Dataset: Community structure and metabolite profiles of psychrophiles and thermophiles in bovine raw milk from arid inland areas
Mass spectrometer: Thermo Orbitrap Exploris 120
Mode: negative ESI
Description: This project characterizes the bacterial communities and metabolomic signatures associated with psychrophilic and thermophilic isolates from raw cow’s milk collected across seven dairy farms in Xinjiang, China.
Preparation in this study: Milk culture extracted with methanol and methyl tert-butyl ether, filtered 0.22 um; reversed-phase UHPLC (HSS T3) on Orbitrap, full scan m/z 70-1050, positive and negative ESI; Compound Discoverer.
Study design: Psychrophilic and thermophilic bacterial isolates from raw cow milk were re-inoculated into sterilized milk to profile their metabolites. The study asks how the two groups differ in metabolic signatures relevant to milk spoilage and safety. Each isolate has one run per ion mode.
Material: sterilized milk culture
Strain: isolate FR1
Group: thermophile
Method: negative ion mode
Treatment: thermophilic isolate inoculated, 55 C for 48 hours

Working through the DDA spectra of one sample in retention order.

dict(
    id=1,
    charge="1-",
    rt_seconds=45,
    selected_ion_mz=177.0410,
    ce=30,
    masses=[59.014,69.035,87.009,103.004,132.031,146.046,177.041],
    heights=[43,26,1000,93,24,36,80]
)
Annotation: Tentative: 2-keto-3-deoxy-d-gluconic acid (C6H10O6, [M-H]-), O=C(O)C(=O)CC(O)C(O)CO, or a close isomer.
Peak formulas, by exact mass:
  59.014 C2H3O2-
  69.035 C4H5O-
  87.009 C3H3O3- (loss of C3H6O3)
  177.041 C6H9O6- (precursor)

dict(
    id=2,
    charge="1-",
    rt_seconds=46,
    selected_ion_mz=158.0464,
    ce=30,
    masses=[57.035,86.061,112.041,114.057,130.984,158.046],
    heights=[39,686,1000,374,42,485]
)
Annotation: Ion formula C6H8NO4-; adduct and structure open. Estimated probability 1.00.
Peak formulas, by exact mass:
  86.061 C4H8NO- (loss of C2O3)
  112.041 C5H6NO2- (loss of CH2O2)
  114.057 C5H8NO2- (loss of CO2)
  158.046 C6H8NO4- (precursor)

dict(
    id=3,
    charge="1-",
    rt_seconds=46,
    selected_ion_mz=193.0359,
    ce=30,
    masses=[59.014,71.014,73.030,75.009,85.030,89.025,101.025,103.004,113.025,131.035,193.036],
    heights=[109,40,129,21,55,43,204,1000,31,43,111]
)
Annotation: Formula C6H10O7, ion [M-H]-. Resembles sorbosonic acid (O=C(O)C(=O)C(O)C(O)C(O)CO) but not peak for peak; possibly an isomer.
Peak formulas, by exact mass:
  59.014 C2H3O2-
  71.014 C3H3O2-
  85.030 C4H5O2-
  89.025 C3H5O3-
  103.004 C3H3O4- (loss of C3H6O3)
  193.036 C6H9O7- (precursor)

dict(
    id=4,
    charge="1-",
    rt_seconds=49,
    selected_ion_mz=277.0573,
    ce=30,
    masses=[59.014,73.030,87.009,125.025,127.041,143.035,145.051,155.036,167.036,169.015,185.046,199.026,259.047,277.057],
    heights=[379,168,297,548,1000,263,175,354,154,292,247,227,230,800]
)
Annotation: Ion C10H13O9-, likely [M-H]- of C10H14O9; structure open. Estimated probability 0.92.
Peak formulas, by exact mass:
  59.014 C2H3O2-
  73.030 C3H5O2-
  87.009 C3H3O3-
  125.025 C6H5O3-
  127.041 C6H7O3-
  143.035 C6H7O4-
  145.051 C6H9O4-
  155.036 C7H7O4-
  167.036 C8H7O4-
  169.015 C7H5O5-
  185.046 C8H9O5- (loss of C2H4O4)
  199.026 C8H7O6- (loss of C2H6O3)
  259.047 C10H11O8- (loss of H2O)
  277.057 C10H13O9- (precursor)

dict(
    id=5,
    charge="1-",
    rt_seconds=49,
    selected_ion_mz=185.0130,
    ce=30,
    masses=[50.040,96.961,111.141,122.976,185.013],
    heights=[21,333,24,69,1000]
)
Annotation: Ion C4H9O6S-, likely [M-H]- of C4H10O6S; structure open. Estimated probability 0.91.
Peak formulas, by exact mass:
  96.961 HO4S- (loss of C4H8O2)
  122.976 C2H3O4S- (loss of C2H6O2)
  185.013 C4H9O6S- (precursor)

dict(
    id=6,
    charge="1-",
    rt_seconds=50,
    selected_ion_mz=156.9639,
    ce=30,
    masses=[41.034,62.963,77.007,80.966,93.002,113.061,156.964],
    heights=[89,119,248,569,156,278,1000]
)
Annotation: Ion formula C2H5O4S2-; adduct and structure open. Estimated probability 1.00.
Peak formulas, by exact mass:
  77.007 C2H5OS- (loss of SO3)
  80.966 HO3S- (loss of C2H4OS)
  93.002 C2H5O2S- (loss of O2S)
  156.964 C2H5O4S2- (precursor)

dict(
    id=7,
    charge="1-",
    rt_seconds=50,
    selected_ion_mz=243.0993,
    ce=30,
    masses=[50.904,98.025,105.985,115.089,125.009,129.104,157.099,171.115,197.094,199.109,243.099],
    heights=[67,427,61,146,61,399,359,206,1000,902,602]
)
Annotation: Best ion formula, uncertain: C10H15N2O5-. Estimated probability 0.72.
Peak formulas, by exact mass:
  98.025 C4H4NO2-
  115.089 C5H11N2O-
  129.104 C6H13N2O-
  157.099 C7H13N2O2- (loss of C3H2O3)
  171.115 C8H15N2O2- (loss of C2O3)
  197.094 C9H13N2O3- (loss of CH2O2)
  199.109 C9H15N2O3- (loss of CO2)
  243.099 C10H15N2O5- (precursor)

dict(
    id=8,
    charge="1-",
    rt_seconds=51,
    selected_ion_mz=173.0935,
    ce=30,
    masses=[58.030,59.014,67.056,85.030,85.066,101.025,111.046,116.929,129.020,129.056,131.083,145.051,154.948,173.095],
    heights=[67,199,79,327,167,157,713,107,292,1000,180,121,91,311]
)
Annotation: Ion C7H13N2O3-, likely [M-H]- of C7H14N2O3; structure open. Estimated probability 0.99.
Peak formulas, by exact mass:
  58.030 C2H4NO-
  59.014 C2H3O2-
  67.056 C5H7-
  85.030 C4H5O2- (loss of C3H8N2O)
  85.066 C5H9O- (loss of C2H4N2O2)
  101.025 C4H5O3- (loss of C3H8N2)
  111.046 C6H7O2- (loss of CH6N2O)
  129.056 C6H9O3- (loss of CH4N2)
  131.083 C5H11N2O2- (loss of C2H2O)
  173.095 C7H13N2O3- (precursor)
Possible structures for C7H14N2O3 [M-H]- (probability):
  N-Alpha-Acetyl-Ornithine, CC(=O)NC(CCCN)C(=O)O: 0.30
  2-(2-acetylhydrazinyl)-3-methylbutanoic acid, CC(=O)NNC(C(=O)O)C(C)C: 0.03
  other: 0.67

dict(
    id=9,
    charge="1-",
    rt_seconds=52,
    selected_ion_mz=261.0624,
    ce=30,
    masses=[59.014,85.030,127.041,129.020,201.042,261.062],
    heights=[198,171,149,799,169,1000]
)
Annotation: Ion formula C10H13O8-; adduct and structure open. Estimated probability 0.99.
Peak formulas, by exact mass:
  59.014 C2H3O2-
  85.030 C4H5O2-
  127.041 C6H7O3-
  129.020 C5H5O4-
  201.042 C8H9O6- (loss of C2H4O2)
  261.062 C10H13O8- (precursor)

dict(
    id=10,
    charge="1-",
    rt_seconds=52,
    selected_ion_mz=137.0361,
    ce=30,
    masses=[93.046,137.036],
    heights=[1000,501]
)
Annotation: Ion C6H5N2O2-, likely [M-H]- of C6H6N2O2; structure open. Estimated probability 0.98.
Peak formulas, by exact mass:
  93.046 C5H5N2- (loss of CO2)
  137.036 C6H5N2O2- (precursor)
Possible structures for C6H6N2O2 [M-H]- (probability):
  2-aminonicotinic acid, Nc1ncccc1C(=O)O: 0.32
  4-aminonicotinic acid, Nc1ccncc1C(=O)O: 0.04
  Urocanic acid, O=C(O)C=Cc1cnc[nH]1: 0.04
  other: 0.60

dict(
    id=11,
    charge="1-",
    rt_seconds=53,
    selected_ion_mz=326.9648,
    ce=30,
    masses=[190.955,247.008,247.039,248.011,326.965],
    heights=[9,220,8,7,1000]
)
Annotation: Ion formula C12H7O7S2-; adduct and structure open. Estimated probability 0.91.
Peak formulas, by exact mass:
  247.008 C12H7O4S- (loss of SO3)
  326.965 C12H7O7S2- (precursor)

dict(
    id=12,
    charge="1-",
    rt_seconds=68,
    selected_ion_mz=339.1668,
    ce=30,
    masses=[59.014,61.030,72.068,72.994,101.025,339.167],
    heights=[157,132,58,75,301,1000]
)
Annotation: Best ion formula, uncertain: C14H27O9-. Estimated probability 0.84.
Peak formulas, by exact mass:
  59.014 C2H3O2-
  61.030 C2H5O2-
  72.994 C2HO3-
  101.025 C4H5O3-
  339.167 C14H27O9- (precursor)

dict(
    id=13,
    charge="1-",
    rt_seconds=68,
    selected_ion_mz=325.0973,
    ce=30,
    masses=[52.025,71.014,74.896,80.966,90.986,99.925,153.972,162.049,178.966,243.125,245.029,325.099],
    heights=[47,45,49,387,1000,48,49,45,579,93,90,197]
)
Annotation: Ion C12H21O8S-, likely [M-H]- of C12H22O8S; structure open. Estimated probability 0.98.
Peak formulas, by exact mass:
  71.014 C3H3O2-
  80.966 HO3S-
  90.986 C2H3O2S-
  178.966 C4H3O6S-
  243.125 C12H19O5- (loss of H2O3S)
  325.099 C12H21O8S- (precursor)

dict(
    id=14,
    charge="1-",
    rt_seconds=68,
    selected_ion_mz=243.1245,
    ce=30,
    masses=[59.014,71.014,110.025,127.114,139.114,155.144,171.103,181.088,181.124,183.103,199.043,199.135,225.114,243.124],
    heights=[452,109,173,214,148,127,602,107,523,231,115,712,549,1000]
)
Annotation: Ion formula C12H19O5-; adduct and structure open. Estimated probability 1.00.
Peak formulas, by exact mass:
  59.014 C2H3O2-
  71.014 C3H3O2-
  127.114 C8H15O-
  139.114 C9H15O-
  155.144 C10H19O- (loss of C2O4)
  171.103 C9H15O3- (loss of C3H4O2)
  181.088 C10H13O3- (loss of C2H6O2)
  181.124 C11H17O2- (loss of CH2O3)
  183.103 C10H15O3- (loss of C2H4O2)
  199.135 C11H19O3- (loss of CO2)
  225.114 C12H17O4- (loss of H2O)
  243.124 C12H19O5- (precursor)

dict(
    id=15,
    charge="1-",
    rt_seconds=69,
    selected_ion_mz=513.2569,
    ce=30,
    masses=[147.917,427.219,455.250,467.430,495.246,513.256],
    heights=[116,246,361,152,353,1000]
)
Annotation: Level 4: C22H41O13-.
Peak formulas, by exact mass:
  427.219 C18H35O11- (loss of C4H6O2)
  455.250 C20H39O11- (loss of C2H2O2)
  495.246 C22H39O12- (loss of H2O)
  513.256 C22H41O13- (precursor)

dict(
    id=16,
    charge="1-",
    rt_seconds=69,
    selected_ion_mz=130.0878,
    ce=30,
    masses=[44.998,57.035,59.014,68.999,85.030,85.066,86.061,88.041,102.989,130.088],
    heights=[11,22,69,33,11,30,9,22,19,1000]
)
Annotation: Ion formula C6H12NO2-; adduct and structure open. Estimated probability 1.00.
Peak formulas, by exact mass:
  44.998 CHO2- (loss of C5H11N)
  57.035 C3H5O- (loss of C3H7NO)
  59.014 C2H3O2- (loss of C4H9N)
  68.999 C3HO2- (loss of C3H11N)
  85.030 C4H5O2- (loss of C2H7N)
  85.066 C5H9O- (loss of CH3NO)
  86.061 C4H8NO- (loss of C2H4O)
  88.041 C3H6NO2- (loss of C3H6)
  130.088 C6H12NO2- (precursor)

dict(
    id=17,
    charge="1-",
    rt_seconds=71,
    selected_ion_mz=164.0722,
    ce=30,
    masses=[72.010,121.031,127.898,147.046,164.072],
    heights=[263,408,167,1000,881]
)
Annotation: C9H11NO2, seen as [M-H]-; assigned to Phenylalanine, NC(Cc1ccccc1)C(=O)O. Estimated probability 0.94.
Peak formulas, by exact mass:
  72.010 C2H2NO2- (loss of C7H8)
  121.031 C7H5O2- (loss of C2H5N)
  147.046 C9H7O2- (loss of NH3)
  164.072 C9H10NO2- (precursor)
Possible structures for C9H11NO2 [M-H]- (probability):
  Phenylalanine, NC(Cc1ccccc1)C(=O)O: 0.94
  other: 0.06

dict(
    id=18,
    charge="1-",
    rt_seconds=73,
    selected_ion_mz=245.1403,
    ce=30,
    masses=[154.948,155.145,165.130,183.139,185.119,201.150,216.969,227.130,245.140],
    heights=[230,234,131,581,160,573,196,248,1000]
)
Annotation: Ion formula C12H21O5-; adduct and structure open. Estimated probability 0.99.
Peak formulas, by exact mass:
  155.145 C10H19O- (loss of C2H2O4)
  165.130 C11H17O- (loss of CH4O4)
  183.139 C11H19O2- (loss of CH2O3)
  185.119 C10H17O3- (loss of C2H4O2)
  201.150 C11H21O3- (loss of CO2)
  227.130 C12H19O4- (loss of H2O)
  245.140 C12H21O5- (precursor)

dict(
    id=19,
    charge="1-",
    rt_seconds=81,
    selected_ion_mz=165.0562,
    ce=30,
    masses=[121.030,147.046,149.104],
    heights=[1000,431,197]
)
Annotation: Ion formula C9H9O3-; adduct and structure open. Estimated probability 1.00.
Peak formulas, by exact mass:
  121.030 C7H5O2- (loss of C2H4O)
  147.046 C9H7O2- (loss of H2O)

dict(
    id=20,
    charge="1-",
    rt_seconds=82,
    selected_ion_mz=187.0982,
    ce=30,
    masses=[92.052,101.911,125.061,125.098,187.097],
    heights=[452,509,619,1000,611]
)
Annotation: Ion C9H15O4-, likely [M-H]- of C9H16O4; structure open. Estimated probability 0.92.
Peak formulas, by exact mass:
  125.061 C7H9O2- (loss of C2H6O2)
  125.098 C8H13O- (loss of CH2O3)
  187.097 C9H15O4- (precursor)
Possible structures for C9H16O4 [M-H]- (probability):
  Azelaic acid, O=C(O)CCCCCCCC(=O)O: 0.43
  other: 0.57

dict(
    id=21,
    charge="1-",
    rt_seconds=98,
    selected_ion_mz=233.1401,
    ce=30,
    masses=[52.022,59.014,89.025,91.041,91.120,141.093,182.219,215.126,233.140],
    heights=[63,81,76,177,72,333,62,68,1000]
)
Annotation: Ion formula C11H21O5-; adduct and structure open. Estimated probability 0.97.
Peak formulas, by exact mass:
  59.014 C2H3O2-
  89.025 C3H5O3-
  91.041 C3H7O3-
  141.093 C8H13O2- (loss of C3H8O3)
  233.140 C11H21O5- (precursor)

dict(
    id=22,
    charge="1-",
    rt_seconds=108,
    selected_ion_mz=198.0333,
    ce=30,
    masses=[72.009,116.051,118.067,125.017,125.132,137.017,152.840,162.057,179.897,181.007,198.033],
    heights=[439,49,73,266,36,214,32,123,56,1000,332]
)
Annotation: Ion formula C9H9ClNO2-; adduct and structure open. Estimated probability 1.00.
Peak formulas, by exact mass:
  72.009 C2H2NO2-
  116.051 C8H6N- (loss of CH3ClO2)
  118.067 C8H8N- (loss of CHClO2)
  125.017 C7H6Cl- (loss of C2H3NO2)
  137.017 C8H6Cl- (loss of CH3NO2)
  162.057 C9H8NO2- (loss of HCl)
  181.007 C9H6ClO2- (loss of NH3)
  198.033 C9H9ClNO2- (precursor)

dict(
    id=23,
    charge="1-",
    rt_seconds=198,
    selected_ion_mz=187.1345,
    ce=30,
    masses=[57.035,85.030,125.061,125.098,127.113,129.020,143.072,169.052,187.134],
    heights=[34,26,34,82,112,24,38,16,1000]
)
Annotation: Ion formula C10H19O3-; adduct and structure open. Estimated probability 0.99.
Peak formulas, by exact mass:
  57.035 C3H5O-
  85.030 C4H5O2-
  125.061 C7H9O2- (loss of C3H10O)
  125.098 C8H13O- (loss of C2H6O2)
  127.113 C8H15O- (loss of C2H4O2)
  143.072 C7H11O3- (loss of C3H8)
  187.134 C10H19O3- (precursor)

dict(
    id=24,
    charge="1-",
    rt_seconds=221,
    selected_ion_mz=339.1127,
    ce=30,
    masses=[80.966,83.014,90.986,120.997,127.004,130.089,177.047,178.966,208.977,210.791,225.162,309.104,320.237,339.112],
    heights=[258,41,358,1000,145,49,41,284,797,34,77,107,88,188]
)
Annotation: Level 4: C13H23O8S-.
Peak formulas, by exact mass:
  80.966 HO3S-
  83.014 C4H3O2-
  90.986 C2H3O2S-
  120.997 C3H5O3S-
  127.004 C5H3O4-
  178.966 C4H3O6S-
  208.977 C5H5O7S-
  339.112 C13H23O8S- (precursor)

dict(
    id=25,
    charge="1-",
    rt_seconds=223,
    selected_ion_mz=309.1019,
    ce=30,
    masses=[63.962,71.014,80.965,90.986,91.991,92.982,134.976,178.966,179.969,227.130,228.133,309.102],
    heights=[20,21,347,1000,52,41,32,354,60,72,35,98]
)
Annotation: Ion C12H21O7S-, likely [M-H]- of C12H22O7S; structure open. Estimated probability 0.99.
Peak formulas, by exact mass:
  80.965 HO3S-
  90.986 C2H3O2S-
  178.966 C4H3O6S-
  227.130 C12H19O4- (loss of H2O3S)
  309.102 C12H21O7S- (precursor)
Possible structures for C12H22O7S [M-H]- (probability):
  4-(2-ethylhexoxy)-4-oxo-2-sulfobutanoic acid, CCCCC(CC)COC(=O)CC(C(=O)O)S(=O)(=O)O: 0.16
  4-(2-ethylhexoxy)-4-oxo-3-sulfobutanoic acid, CCCCC(CC)COC(=O)C(CC(=O)O)S(=O)(=O)O: 0.12
  4-octoxy-4-oxo-3-sulfobutanoic acid, CCCCCCCCOC(=O)C(CC(=O)O)S(=O)(=O)O: 0.08
  4-octan-2-yloxy-4-oxo-3-sulfobutanoic acid, CCCCCCC(C)OC(=O)C(CC(=O)O)S(=O)(=O)O: 0.05
  other: 0.59

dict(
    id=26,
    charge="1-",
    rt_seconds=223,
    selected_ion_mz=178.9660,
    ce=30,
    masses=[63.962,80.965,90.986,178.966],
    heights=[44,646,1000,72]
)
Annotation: Ion C4H3O6S-, likely [M-H]- of C4H4O6S; structure open. Estimated probability 0.90.
Peak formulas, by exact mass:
  80.965 HO3S- (loss of C4H2O3)
  90.986 C2H3O2S- (loss of C2O4)
  178.966 C4H3O6S- (precursor)
Possible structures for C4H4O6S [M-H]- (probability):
  4-oxo-4-sulfobut-2-enoic acid, O=C(O)C=CC(=O)S(=O)(=O)O: 0.23
  2,2-dioxo-1,3,2-dioxathiepane-4,7-dione, O=C1CCC(=O)OS(=O)(=O)O1: 0.11
  1,1-dioxothiophene-2,3,4,5-tetrol, O=S1(=O)C(O)=C(O)C(O)=C1O: 0.10
  other: 0.56

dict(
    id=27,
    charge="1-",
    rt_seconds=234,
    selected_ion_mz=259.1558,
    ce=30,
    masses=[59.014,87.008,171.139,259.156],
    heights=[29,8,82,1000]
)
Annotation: Ion C13H23O5-, likely [M-H]- of C13H24O5; structure open. Estimated probability 0.91.
Peak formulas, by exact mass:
  59.014 C2H3O2-
  87.008 C3H3O3-
  171.139 C10H19O2- (loss of C3H4O3)
  259.156 C13H23O5- (precursor)

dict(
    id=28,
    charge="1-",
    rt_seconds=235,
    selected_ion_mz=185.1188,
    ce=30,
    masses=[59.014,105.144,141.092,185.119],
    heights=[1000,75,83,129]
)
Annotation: Ion C10H17O3-, likely [M-H]- of C10H18O3; structure open. Estimated probability 0.90.
Peak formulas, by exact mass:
  59.014 C2H3O2-
  141.092 C8H13O2- (loss of C2H4O)
  185.119 C10H17O3- (precursor)

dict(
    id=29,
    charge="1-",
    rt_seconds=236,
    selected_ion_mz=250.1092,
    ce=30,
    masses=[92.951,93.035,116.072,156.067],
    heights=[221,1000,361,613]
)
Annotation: Ion formula C13H16NO4-; adduct and structure open. Estimated probability 0.93.
Peak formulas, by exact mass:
  93.035 C6H5O-
  116.072 C5H10NO2-
  156.067 C7H10NO3- (loss of C6H6O)

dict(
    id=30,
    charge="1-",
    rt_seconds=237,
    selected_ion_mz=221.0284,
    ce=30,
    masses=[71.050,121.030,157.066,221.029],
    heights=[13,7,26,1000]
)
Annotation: Ion C11H9O3S-, likely [M-H]- of C11H10O3S; structure open. Estimated probability 0.90.
Peak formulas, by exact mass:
  121.030 C7H5O2- (loss of C4H4OS)
  157.066 C11H9O- (loss of O2S)
  221.029 C11H9O3S- (precursor)
Possible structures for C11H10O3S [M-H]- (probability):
  2-methylnaphthalene-1-sulfonic acid, Cc1ccc2ccccc2c1S(=O)(=O)O: 0.28
  other: 0.72

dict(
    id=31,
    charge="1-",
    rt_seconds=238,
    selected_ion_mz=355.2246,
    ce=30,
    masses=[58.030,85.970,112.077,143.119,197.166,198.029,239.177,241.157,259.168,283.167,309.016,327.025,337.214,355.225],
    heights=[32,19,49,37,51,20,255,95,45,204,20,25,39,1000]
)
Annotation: Ion C18H31N2O5-, likely [M-H]- of C18H32N2O5; structure open. Estimated probability 0.97.
Peak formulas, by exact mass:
  58.030 C2H4NO-
  112.077 C6H10NO-
  143.119 C7H15N2O-
  197.166 C11H21N2O-
  239.177 C13H23N2O2-
  241.157 C12H21N2O3-
  259.168 C12H23N2O4- (loss of C6H8O)
  283.167 C14H23N2O4- (loss of C4H8O)
  337.214 C18H29N2O4- (loss of H2O)
  355.225 C18H31N2O5- (precursor)

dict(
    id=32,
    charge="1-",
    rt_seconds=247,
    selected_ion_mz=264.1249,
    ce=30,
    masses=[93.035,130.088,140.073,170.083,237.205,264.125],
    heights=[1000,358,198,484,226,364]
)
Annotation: Ion formula C14H18NO4-; adduct and structure open. Estimated probability 0.93.
Peak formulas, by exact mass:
  93.035 C6H5O-
  130.088 C6H12NO2-
  140.073 C7H10NO2-
  170.083 C8H12NO3- (loss of C6H6O)
  264.125 C14H18NO4- (precursor)

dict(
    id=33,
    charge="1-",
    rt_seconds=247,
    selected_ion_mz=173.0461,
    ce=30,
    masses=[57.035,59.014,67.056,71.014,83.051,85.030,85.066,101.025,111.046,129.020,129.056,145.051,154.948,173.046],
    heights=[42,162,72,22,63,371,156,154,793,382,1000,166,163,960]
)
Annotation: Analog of 3-Hydroxyglutaric acid (O=C(O)CC(O)CC(=O)O); mass difference +26.0157, +C2H2. So [M-H]- of C7H10O5. Treat the relationship as a lead only.
Peak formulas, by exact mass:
  57.035 C3H5O-
  59.014 C2H3O2-
  67.056 C5H7-
  71.014 C3H3O2-
  83.051 C5H7O- (loss of C2H2O4)
  85.030 C4H5O2- (loss of C3H4O3)
  101.025 C4H5O3- (loss of C3H4O2)
  111.046 C6H7O2- (loss of CH2O3)
  129.020 C5H5O4- (loss of C2H4O)
  129.056 C6H9O3- (loss of CO2)
  173.046 C7H9O5- (precursor)
